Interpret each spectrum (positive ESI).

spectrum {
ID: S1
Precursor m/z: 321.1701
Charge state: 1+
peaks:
85.065 (26%) (C5H9O+); 93.070 (29%) (C7H9+); 95.049 (39%) (C6H7O+); 97.065 (22%) (C6H9O+);
105.070 (23%) (C8H9+); 109.065 (38%) (C7H9O+); 119.086 (36%) (C9H11+); 123.044 (100%) (C7H7O2+ (loss of C11H18O3));
127.076 (32%) (C7H11O2+ (loss of C11H14O3)); 141.055 (23%) (C7H9O3+ (loss of C11H16O2)); 145.101 (21%) (C11H13+ (loss of C7H12O5)); 147.081 (31%) (C10H11O+ (loss of C8H14O4));
157.101 (20%) (C12H13+ (loss of C6H12O5)); 175.076 (46%) (C11H11O2+ (loss of C7H14O3)); 183.117 (21%) (C14H15+ (loss of C4H10O5)); 225.128 (23%) (C16H17O+ (loss of C2H8O4));
243.138 (33%) (C16H19O2+ (loss of C2H6O3)); 261.149 (34%) (C16H21O3+ (loss of C2H4O2)); 271.133 (24%) (C17H19O3+ (loss of CH6O2)); 289.144 (36%) (C17H21O4+ (loss of CH4O));
303.159 (20%) (C18H23O4+ (loss of H2O)); 321.169 (22%) (C18H25O5+ (precursor))
}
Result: Composition C18H25O5+; not identified further. Retention 8.3 min.

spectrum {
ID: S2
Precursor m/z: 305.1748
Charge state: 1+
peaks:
81.070 (19%) (C6H9+); 93.070 (19%) (C7H9+); 95.086 (21%) (C7H11+); 105.070 (33%) (C8H9+);
107.086 (19%) (C8H11+ (loss of C10H14O4)); 119.086 (29%) (C9H11+ (loss of C9H14O4)); 131.086 (20%) (C10H11+ (loss of C8H14O4)); 143.086 (22%) (C11H11+ (loss of C7H14O4));
145.101 (24%) (C11H13+ (loss of C7H12O4)); 157.101 (25%) (C12H13+ (loss of C6H12O4)); 159.117 (20%) (C12H15+ (loss of C6H10O4)); 169.102 (18%) (C13H13+ (loss of C5H12O4));
185.133 (22%) (C14H17+ (loss of C4H8O4)); 199.148 (25%) (C15H19+ (loss of C3H6O4)); 209.133 (35%) (C16H17+ (loss of C2H8O4)); 213.092 (32%);
227.144 (54%) (C16H19O+ (loss of C2H6O3)); 245.154 (29%) (C16H21O2+ (loss of C2H4O2)); 255.138 (98%) (C17H19O2+ (loss of CH6O2)); 273.149 (91%) (C17H21O3+ (loss of CH4O));
287.164 (27%) (C18H23O3+ (loss of H2O)); 305.175 (100%) (C18H25O4+ (precursor))
}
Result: Composition C18H25O4+; not identified further. Retention 8.3 min.

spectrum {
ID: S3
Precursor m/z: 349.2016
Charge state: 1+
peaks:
81.070 (15%) (C6H9+); 93.070 (15%) (C7H9+); 95.086 (21%) (C7H11+); 105.070 (23%) (C8H9+);
107.086 (17%) (C8H11+); 109.101 (53%) (C8H13+); 119.086 (25%) (C9H11+); 123.081 (15%) (C8H11O+);
131.086 (16%) (C10H11+); 133.101 (15%) (C10H13+); 145.101 (25%) (C11H13+); 147.081 (17%) (C10H11O+);
151.076 (15%) (C9H11O2+ (loss of C11H18O3)); 157.102 (15%) (C12H13+ (loss of C8H16O5)); 159.117 (15%) (C12H15+ (loss of C8H14O5)); 193.086 (100%) (C11H13O3+ (loss of C9H16O2));
267.175 (21%) (C19H23O+ (loss of CH6O4)); 285.185 (28%) (C19H25O2+ (loss of CH2O2 + H2O)); 295.170 (20%) (C20H23O2+ (loss of 3 H2O)); 313.180 (56%) (C20H25O3+ (loss of 2 H2O));
331.191 (18%) (C20H27O4+ (loss of H2O)); 349.199 (28%) (C20H29O5+ (precursor))
}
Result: Composition C20H29O5+; not identified further. Retention 8.3 min.

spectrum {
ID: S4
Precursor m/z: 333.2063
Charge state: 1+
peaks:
81.070 (42%) (C6H9+); 93.070 (47%) (C7H9+); 95.086 (42%) (C7H11+); 105.070 (47%) (C8H9+);
107.086 (62%) (C8H11+); 109.101 (65%) (C8H13+); 119.086 (48%) (C9H11+); 121.101 (36%) (C9H13+);
131.086 (42%) (C10H11+); 133.102 (35%) (C10H13+); 143.086 (36%) (C11H11+ (loss of C9H18O4)); 145.101 (54%) (C11H13+ (loss of C9H16O4));
157.102 (53%) (C12H13+ (loss of C8H16O4)); 159.117 (43%) (C12H15+ (loss of C8H14O4)); 161.096 (32%) (C11H13O+ (loss of C9H16O3)); 171.117 (41%) (C13H15+ (loss of C7H14O4));
173.133 (33%) (C13H17+ (loss of C7H12O4)); 185.133 (34%) (C14H17+ (loss of C6H12O4)); 297.185 (50%) (C20H25O2+ (loss of 2 H2O)); 315.159 (34%);
315.195 (65%) (C20H27O3+ (loss of H2O)); 333.206 (100%) (C20H29O4+ (precursor))
}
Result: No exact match. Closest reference: 7-hydroxy-10-(hydroxymethyl)-4,8,11,15-tetramethylbicyclo[11.2.0]pentadeca-4,8,14-trien-6-one, CC1=CC(=O)C(O)C(C)=CC(CO)C(C)CC2C=C(C)C2CC1 ([M+H-H2O]+ 301.2162), shifted by +31.9898 (+O2). That gives C20H29O4+. Treat the relationship as a lead only. Retention 8.3 min.

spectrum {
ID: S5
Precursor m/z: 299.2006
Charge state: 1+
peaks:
81.070 (23%) (C6H9+); 93.070 (22%) (C7H9+); 95.086 (25%) (C7H11+); 105.070 (21%) (C8H9+ (loss of C12H18O2));
107.086 (29%) (C8H11+ (loss of C12H16O2)); 109.101 (44%) (C8H13+ (loss of C12H14O2)); 110.105 (19%); 119.086 (28%) (C9H11+ (loss of C11H16O2));
131.086 (18%) (C10H11+ (loss of C10H16O2)); 133.101 (18%) (C10H13+ (loss of C10H14O2)); 143.086 (20%) (C11H11+ (loss of C9H16O2)); 145.101 (33%) (C11H13+ (loss of C9H14O2));
157.101 (25%) (C12H13+ (loss of C8H14O2)); 159.117 (27%) (C12H15+ (loss of C8H12O2)); 161.096 (16%) (C11H13O+ (loss of C9H14O)); 169.101 (16%) (C13H13+ (loss of C7H14O2));
171.117 (19%) (C13H15+ (loss of C7H12O2)); 183.117 (18%) (C14H15+ (loss of C6H12O2)); 197.133 (22%) (C15H17+ (loss of C5H10O2)); 253.196 (20%) (C19H25+ (loss of CH2O2));
281.191 (23%) (C20H25O+ (loss of H2O)); 299.201 (100%) (C20H27O2+ (precursor))
}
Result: Composition C20H27O2+; not identified further. Retention 8.4 min.

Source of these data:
Source given for the study: environmental samples
Instrument: Q Exactive
Study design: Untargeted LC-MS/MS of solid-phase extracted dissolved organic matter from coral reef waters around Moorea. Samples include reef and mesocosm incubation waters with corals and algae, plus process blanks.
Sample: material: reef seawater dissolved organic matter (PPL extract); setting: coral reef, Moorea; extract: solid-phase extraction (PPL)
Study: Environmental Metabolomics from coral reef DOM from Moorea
